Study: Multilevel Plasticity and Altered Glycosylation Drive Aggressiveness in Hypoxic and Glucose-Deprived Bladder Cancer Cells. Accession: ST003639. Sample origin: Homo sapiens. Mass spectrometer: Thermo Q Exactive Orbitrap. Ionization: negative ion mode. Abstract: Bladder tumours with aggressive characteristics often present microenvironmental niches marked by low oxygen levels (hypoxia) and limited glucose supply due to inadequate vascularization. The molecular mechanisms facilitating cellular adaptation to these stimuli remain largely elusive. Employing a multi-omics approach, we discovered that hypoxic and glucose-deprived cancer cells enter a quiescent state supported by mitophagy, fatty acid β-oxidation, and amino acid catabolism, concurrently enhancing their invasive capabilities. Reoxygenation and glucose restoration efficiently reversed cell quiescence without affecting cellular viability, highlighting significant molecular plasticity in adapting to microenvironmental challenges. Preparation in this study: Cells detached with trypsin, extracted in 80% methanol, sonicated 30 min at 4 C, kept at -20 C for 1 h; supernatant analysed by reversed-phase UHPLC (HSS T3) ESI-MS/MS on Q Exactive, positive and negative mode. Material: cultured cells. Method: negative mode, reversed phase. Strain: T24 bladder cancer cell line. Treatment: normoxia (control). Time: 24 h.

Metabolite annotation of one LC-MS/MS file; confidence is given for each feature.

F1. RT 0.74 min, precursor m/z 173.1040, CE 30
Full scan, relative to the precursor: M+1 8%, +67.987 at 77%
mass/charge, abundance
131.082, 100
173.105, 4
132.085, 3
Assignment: Best structure, with high confidence: Arginine, NC(N)=NCCCC(N)C(=O)O (C6H14N4O2, [M-H]-). Likely class: Carboxylic acids and derivatives.
Possible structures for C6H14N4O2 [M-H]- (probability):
- 0.92 Arginine, NC(N)=NCCCC(N)C(=O)O
- 0.08 something else
Assigned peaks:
- m/z 131.082 C5H11N2O2- loss of CH2N2
- m/z 173.105 C6H13N4O2- (precursor)

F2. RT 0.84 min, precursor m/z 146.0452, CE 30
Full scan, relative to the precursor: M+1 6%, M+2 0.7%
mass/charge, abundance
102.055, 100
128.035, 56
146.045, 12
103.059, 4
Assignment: Best structure, with high confidence: glutamic acid, NC(CCC(=O)O)C(=O)O (C5H9NO4, [M-H]-). Likely class: Carboxylic acids and derivatives.
Possible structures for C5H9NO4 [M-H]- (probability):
- 0.96 glutamic acid, NC(CCC(=O)O)C(=O)O
- 0.04 something else
Assigned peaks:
- m/z 102.055 C4H8NO2- loss of CO2
- m/z 128.035 C5H6NO3- loss of H2O
- m/z 146.045 C5H8NO4- (precursor)

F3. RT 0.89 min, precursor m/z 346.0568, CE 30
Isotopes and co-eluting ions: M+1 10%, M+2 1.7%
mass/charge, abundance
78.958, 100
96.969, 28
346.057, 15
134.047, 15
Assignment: Ion formula C10H13N5O7P-; adduct and structure open. Likely class: Purine nucleotides.
Assigned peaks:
- m/z 78.958 O3P-
- m/z 96.969 H2O4P-
- m/z 134.047 C5H4N5-
- m/z 346.057 C10H13N5O7P- (precursor)

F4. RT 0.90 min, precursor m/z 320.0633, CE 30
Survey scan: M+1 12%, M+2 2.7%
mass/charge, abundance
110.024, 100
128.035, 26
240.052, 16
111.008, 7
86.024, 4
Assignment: Likely formula C11H15NO10 ([M-H]-, ion C11H14NO10-). Likely class: Carboxylic acids and derivatives.
Possible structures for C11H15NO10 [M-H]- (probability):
- 0.47 O=C(O)CCC(NC(=O)CC(O)(CC(=O)O)C(=O)O)C(=O)O
- 0.30 O=C(O)CCC(NC(=O)C(O)(CC(=O)O)CC(=O)O)C(=O)O
- 0.23 something else
Assigned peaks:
- m/z 86.024 C3H4NO2-
- m/z 110.024 C5H4NO2-
- m/z 111.008 C5H3O3-
- m/z 128.035 C5H6NO3- loss of C6H8O7
- m/z 240.052 C10H10NO6- loss of CH4O4

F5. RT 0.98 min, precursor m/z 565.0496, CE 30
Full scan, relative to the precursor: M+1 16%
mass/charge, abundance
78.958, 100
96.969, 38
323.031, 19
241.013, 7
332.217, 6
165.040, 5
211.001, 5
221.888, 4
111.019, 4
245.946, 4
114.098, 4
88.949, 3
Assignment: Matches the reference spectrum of Uridine diphosphate glucose. Formula C15H24N2O17P2, ion [M-H]-, structure O=c1nc(O)ccn1C1OC(COP(=O)(O)OP(=O)(O)OC2OC(CO)C(O)C(O)C2O)C(O)C1O. No standard was run, so an isomer is possible. Class: Nucleosides, nucleotides, and analogues > Pyrimidine nucleotides.
Assigned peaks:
- m/z 78.958 O3P-
- m/z 96.969 H2O4P-
- m/z 111.019 C4H3N2O2-
- m/z 211.001 C5H8O7P-

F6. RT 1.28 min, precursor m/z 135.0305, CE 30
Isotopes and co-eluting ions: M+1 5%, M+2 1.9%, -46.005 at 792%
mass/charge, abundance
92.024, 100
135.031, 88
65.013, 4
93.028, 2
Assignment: Ion formula C5H3N4O-; adduct and structure open. Likely class: Imidazopyrimidines.
Assigned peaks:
- m/z 92.024 C4H2N3- loss of HNCO
- m/z 135.031 C5H3N4O- (precursor)

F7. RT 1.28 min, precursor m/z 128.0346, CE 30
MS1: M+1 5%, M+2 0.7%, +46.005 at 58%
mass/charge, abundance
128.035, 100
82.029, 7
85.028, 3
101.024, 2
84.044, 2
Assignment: Ion formula C5H6NO3-; adduct and structure open.
Assigned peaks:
- m/z 82.029 C4H4NO- loss of CH2O2
- m/z 84.044 C4H6NO- loss of CO2
- m/z 85.028 C4H5O2- loss of HNCO
- m/z 101.024 C4H5O3- loss of HCN
- m/z 128.035 C5H6NO3- (precursor)

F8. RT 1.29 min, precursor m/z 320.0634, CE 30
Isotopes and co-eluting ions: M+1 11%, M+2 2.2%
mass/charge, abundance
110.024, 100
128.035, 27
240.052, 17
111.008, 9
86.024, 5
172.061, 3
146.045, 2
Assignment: Likely formula C11H15NO10 ([M-H]-, ion C11H14NO10-). Likely class: Carboxylic acids and derivatives.
Possible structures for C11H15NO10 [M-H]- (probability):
- 0.47 O=C(O)CCC(NC(=O)CC(O)(CC(=O)O)C(=O)O)C(=O)O
- 0.30 O=C(O)CCC(NC(=O)C(O)(CC(=O)O)CC(=O)O)C(=O)O
- 0.23 something else
Assigned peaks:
- m/z 86.024 C3H4NO2-
- m/z 110.024 C5H4NO2-
- m/z 111.008 C5H3O3-
- m/z 128.035 C5H6NO3- loss of C6H8O7
- m/z 240.052 C10H10NO6- loss of CH4O4

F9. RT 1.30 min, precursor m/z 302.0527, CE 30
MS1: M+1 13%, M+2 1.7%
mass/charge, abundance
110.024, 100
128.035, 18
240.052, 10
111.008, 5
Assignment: Likely formula C11H13NO9 ([M-H]-, ion C11H12NO9-). Likely class: Carboxylic acids and derivatives.
Possible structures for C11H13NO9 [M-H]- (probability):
- 0.12 O=C(O)CCC(C(=O)O)N1C(=O)CC(O)(CC(=O)O)C1=O
- 0.11 O=C(O)C=C(CC(=O)NC(CCC(=O)O)C(=O)O)C(=O)O (in silico)
- 0.77 something else
Assigned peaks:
- m/z 110.024 C5H4NO2- loss of C6H8O7
- m/z 111.008 C5H3O3- loss of C6H9NO6
- m/z 128.035 C5H6NO3- loss of C6H6O6
- m/z 240.052 C10H10NO6- loss of CH2O3

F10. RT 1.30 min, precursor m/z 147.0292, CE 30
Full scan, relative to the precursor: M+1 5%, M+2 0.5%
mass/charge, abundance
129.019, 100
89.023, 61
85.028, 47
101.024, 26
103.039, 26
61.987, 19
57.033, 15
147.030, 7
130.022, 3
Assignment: Ion formula C5H7O5-; adduct and structure open. Likely class: Hydroxy acids and derivatives.
Assigned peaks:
- m/z 57.033 C3H5O- loss of C2H2O4
- m/z 85.028 C4H5O2- loss of CH2O3
- m/z 89.023 C3H5O3- loss of C2H2O2
- m/z 101.024 C4H5O3- loss of CH2O2
- m/z 103.039 C4H7O3- loss of CO2
- m/z 129.019 C5H5O4- loss of H2O
- m/z 147.030 C5H7O5- (precursor)

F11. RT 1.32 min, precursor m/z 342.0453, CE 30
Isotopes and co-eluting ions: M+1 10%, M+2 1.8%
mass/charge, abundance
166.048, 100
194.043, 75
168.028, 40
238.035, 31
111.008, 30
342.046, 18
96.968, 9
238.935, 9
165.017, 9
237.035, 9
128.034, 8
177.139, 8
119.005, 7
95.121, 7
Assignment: Likely formula C11H15NO10 ([M+Na-2H]-, ion C11H13NNaO10-). Likely class: Carboxylic acids and derivatives. Another ion of the same compound would help confirm this.
Assigned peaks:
- m/z 111.008 C5H3O3-
- m/z 128.034 C5H6NO3-
- m/z 165.017 C6H6NaO4- loss of C5H7NO6
- m/z 166.048 C6H9NNaO3- loss of C5H4O7
- m/z 168.028 C5H7NNaO4- loss of C6H6O6
- m/z 194.043 C7H9NNaO4- loss of C4H4O6
- m/z 237.035 C9H10NaO6- loss of C2H3NO4
- m/z 238.035 C10H8NO6- loss of CH5NaO4
- m/z 342.046 C11H13NNaO10- (precursor)

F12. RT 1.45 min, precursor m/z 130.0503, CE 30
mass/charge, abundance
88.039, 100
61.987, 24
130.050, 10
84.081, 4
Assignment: Ion formula C5H8NO3-; adduct and structure open.
Assigned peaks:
- m/z 88.039 C3H6NO2- loss of C2H2O
- m/z 130.050 C5H8NO3- (precursor)

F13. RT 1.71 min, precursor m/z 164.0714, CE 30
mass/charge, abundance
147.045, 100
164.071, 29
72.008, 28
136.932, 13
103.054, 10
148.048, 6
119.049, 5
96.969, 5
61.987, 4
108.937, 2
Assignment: [M-H]-, C9H11NO2, NC(Cc1ccccc1)C(=O)O, Phenylalanine [level 2]. Belongs to Organic acids and derivatives > Carboxylic acids and derivatives.
Assigned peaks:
- m/z 72.008 C2H2NO2- loss of C7H8
- m/z 147.045 C9H7O2- loss of NH3
- m/z 164.071 C9H10NO2- (precursor)

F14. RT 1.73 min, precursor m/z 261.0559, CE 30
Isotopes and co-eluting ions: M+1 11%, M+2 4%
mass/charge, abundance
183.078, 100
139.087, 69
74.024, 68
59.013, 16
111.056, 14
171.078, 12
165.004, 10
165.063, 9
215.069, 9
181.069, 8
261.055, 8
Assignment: Likely formula C9H14N2O5S ([M-H]-, ion C9H13N2O5S-). Likely class: Carboxylic acids and derivatives.
Possible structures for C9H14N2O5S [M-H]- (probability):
- 0.14 O=C(O)CNC(=O)C1CCSCC(C(=O)O)N1 (in silico)
- 0.03 2-(1,3-thiazolidine-4-carbonylamino)pentanedioic acid, O=C(O)CCC(NC(=O)C1CSCN1)C(=O)O
- 0.83 something else
Assigned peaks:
- m/z 59.013 C2H3O2-
- m/z 74.024 C2H4NO2- loss of C7H9NO3S
- m/z 111.056 C5H7N2O- loss of C4H6O4S
- m/z 139.087 C7H11N2O- loss of C2H2O4S
- m/z 183.078 C8H11N2O3- loss of CH2O2S
- m/z 261.055 C9H13N2O5S- (precursor)

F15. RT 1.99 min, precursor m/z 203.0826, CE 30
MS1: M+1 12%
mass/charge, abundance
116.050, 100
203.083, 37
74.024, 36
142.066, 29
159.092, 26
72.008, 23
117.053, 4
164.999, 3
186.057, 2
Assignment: C11H12N2O2, seen as [M-H]-. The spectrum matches Tryptophan, NC(Cc1c[nH]c2ccccc12)C(=O)O (MSI level 2). Class: Organoheterocyclic compounds / Indoles and derivatives.
Assigned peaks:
- m/z 72.008 C2H2NO2- loss of C9H9N
- m/z 74.024 C2H4NO2- glycinate
- m/z 116.050 C8H6N- (piece *c1c[nH]c2ccccc12)
- m/z 142.066 C10H8N- loss of CH3NO2
- m/z 159.092 C10H11N2- loss of CO2
- m/z 186.057 C11H8NO2- loss of NH3
- m/z 203.083 C11H11N2O2- (precursor)

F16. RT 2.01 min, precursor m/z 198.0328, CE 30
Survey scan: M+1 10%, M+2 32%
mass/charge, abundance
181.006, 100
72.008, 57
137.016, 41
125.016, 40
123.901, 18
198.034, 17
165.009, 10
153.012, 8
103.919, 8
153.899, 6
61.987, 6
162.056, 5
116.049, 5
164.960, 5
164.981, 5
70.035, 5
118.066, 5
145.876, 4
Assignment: Ion formula C9H9ClNO2-; adduct and structure open. Likely class: Carboxylic acids and derivatives.
Assigned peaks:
- m/z 72.008 C2H2NO2- loss of C7H7Cl
- m/z 116.049 C8H6N- loss of CH3ClO2
- m/z 118.066 C8H8N- loss of CHClO2
- m/z 125.016 C7H6Cl- loss of C2H3NO2
- m/z 137.016 C8H6Cl- loss of CH3NO2
- m/z 153.012 C8H6ClO- loss of CH3NO
- m/z 162.056 C9H8NO2- loss of HCl
- m/z 181.006 C9H6ClO2- loss of NH3
- m/z 198.034 C9H9ClNO2- (precursor)

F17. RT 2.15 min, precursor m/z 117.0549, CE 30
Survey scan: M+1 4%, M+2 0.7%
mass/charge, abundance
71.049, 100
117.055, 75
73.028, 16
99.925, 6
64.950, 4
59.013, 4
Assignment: Ion formula C5H9O3-; adduct and structure open.
Assigned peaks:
- m/z 71.049 C4H7O- loss of CH2O2
- m/z 73.028 C3H5O2- loss of C2H4O
- m/z 117.055 C5H9O3- (precursor)

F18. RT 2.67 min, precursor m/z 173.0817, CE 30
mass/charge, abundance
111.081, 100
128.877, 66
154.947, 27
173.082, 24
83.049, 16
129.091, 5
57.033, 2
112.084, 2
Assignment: Suberic acid, C8H14O4, [M-H]-, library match (level 2). SMILES O=C(O)CCCCCCC(=O)O Lipid shorthand: FA 8:1;O2. Compound class: Lipids and lipid-like molecules > Fatty Acyls.
Assigned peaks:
- m/z 57.033 C3H5O- loss of C5H8O3
- m/z 83.049 C5H7O- loss of C3H6O3
- m/z 111.081 C7H11O- loss of CH2O3
- m/z 129.091 C7H13O2- loss of CO2
- m/z 173.082 C8H13O4- (precursor)

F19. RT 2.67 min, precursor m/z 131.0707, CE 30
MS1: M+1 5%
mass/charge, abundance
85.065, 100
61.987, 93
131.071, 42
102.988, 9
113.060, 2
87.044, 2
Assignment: Ion formula C6H11O3-; adduct and structure open.
Assigned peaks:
- m/z 85.065 C5H9O- loss of CH2O2
- m/z 131.071 C6H11O3- (precursor)

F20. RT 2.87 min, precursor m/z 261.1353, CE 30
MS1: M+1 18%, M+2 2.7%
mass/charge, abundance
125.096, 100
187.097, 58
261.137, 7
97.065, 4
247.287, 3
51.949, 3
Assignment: Ion formula C12H21O6-; adduct and structure open. Likely class: Hydroxy acids and derivatives.
Assigned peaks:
- m/z 97.065 C6H9O- loss of C6H12O5
- m/z 125.096 C8H13O- loss of C4H8O5
- m/z 187.097 C9H15O4- loss of C3H6O2

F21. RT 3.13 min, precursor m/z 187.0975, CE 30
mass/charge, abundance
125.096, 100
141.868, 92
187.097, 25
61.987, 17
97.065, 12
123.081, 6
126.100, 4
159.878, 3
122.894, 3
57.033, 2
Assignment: Ion formula C9H15O4-; adduct and structure open.
Assigned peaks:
- m/z 97.065 C6H9O- loss of C3H6O3
- m/z 123.081 C8H11O- loss of CH2O2 + H2O
- m/z 125.096 C8H13O- loss of CH2O3
- m/z 187.097 C9H15O4- (precursor)

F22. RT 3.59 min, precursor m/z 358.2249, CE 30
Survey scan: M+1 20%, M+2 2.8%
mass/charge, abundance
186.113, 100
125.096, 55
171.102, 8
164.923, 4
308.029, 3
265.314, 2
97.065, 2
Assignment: Tentative composition C18H32NO6-.
Assigned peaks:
- m/z 125.096 C8H13O-
- m/z 171.102 C9H15O3- loss of C9H17NO3
- m/z 186.113 C9H16NO3- loss of C9H16O3

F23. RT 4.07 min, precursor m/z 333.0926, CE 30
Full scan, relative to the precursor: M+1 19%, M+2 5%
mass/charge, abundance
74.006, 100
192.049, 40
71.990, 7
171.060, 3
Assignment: Penicillin G, CC1(C)SC2C(NC(=O)Cc3ccccc3)C(=O)N2C1C(=O)O or a close isomer (C16H18N2O4S, [M-H]-). Likely class: Peptidomimetics.
Possible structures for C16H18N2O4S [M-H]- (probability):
- 0.91 Penicillin G, CC1(C)SC2C(NC(=O)Cc3ccccc3)C(=O)N2C1C(=O)O
- 0.09 something else
Assigned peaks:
- m/z 71.990 C2H2NS-
- m/z 74.006 C2H4NS-
- m/z 192.049 C10H10NOS- loss of C6H7NO3

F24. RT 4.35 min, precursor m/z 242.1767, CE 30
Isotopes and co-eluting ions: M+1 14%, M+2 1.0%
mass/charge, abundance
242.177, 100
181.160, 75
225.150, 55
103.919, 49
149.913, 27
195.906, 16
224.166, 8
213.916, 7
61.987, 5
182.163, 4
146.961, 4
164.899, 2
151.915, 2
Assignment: Likely formula C13H25NO3 ([M-H]-, ion C13H24NO3-). Likely class: Fatty Acyls.
Possible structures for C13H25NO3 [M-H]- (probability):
- 0.21 13-amino-13-oxotridecanoic acid, NC(=O)CCCCCCCCCCCC(=O)O (in silico)
- 0.79 something else
Assigned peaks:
- m/z 181.160 C12H21O- loss of CH3NO2
- m/z 224.166 C13H22NO2- loss of H2O
- m/z 225.150 C13H21O3- loss of NH3
- m/z 242.177 C13H24NO3- (precursor)

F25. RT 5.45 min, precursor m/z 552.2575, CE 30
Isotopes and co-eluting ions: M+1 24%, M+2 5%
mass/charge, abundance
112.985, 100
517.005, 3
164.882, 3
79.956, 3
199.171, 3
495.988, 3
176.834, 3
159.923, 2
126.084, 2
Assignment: Ion formula C22H44NNaO11P-; adduct and structure open. Another ion of the same compound would help confirm this.
Assigned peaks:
- m/z 112.985 C2H2NaO4-

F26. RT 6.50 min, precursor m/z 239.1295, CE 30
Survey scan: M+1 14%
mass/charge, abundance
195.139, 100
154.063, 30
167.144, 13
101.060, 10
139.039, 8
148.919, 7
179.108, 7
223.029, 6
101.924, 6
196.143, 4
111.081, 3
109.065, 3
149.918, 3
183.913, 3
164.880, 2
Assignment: Likely formula C13H20O4 ([M-H]-, ion C13H19O4-).
Possible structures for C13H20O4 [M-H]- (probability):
- 0.07 CC(C)CC(=O)C1=C(O)C(CC(C)C)OC1=O
- 0.07 CC(C)(C)C(=O)C1(O)OC(=O)C=C1C(C)(C)C (in silico)
- 0.86 something else
Assigned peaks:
- m/z 101.060 C5H9O2- loss of C8H10O2
- m/z 139.039 C7H7O3- loss of C6H12O
- m/z 167.144 C11H19O- loss of C2O3
- m/z 179.108 C11H15O2- loss of C2H4O2
- m/z 195.139 C12H19O2- loss of CO2

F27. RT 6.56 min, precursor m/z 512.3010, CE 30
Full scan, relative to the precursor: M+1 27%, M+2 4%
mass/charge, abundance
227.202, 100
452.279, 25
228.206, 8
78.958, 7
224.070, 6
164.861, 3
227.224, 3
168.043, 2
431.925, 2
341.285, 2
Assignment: Lipid: LPC 14:0 (C22H46NO7P, [M+HCOO]-).
Assigned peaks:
- m/z 78.958 O3P-
- m/z 227.202 C14H27O2-
- m/z 452.279 C21H43NO7P- loss of C2H4O2

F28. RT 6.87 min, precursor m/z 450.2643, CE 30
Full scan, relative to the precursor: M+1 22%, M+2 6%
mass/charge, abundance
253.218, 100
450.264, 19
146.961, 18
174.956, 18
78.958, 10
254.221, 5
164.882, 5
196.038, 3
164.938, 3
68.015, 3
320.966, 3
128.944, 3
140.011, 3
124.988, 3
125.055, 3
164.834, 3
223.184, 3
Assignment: [M-H]- of LPE 16:1, C21H42NO7P (rule-based lipid annotation).
Assigned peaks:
- m/z 78.958 O3P-
- m/z 450.264 C21H41NO7P- (precursor)

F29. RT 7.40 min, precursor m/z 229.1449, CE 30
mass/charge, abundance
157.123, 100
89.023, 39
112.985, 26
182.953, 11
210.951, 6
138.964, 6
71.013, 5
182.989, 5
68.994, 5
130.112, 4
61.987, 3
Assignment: Likely formula C12H22O4 ([M-H]-, ion C12H21O4-).
Possible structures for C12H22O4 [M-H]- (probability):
- 0.17 2-nonanoyloxypropanoic acid, CCCCCCCCC(=O)OC(C)C(=O)O (in silico)
- 0.83 something else
Assigned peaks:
- m/z 71.013 C3H3O2- loss of C9H18O2
- m/z 89.023 C3H5O3- loss of C9H16O
- m/z 157.123 C9H17O2- loss of C3H4O2
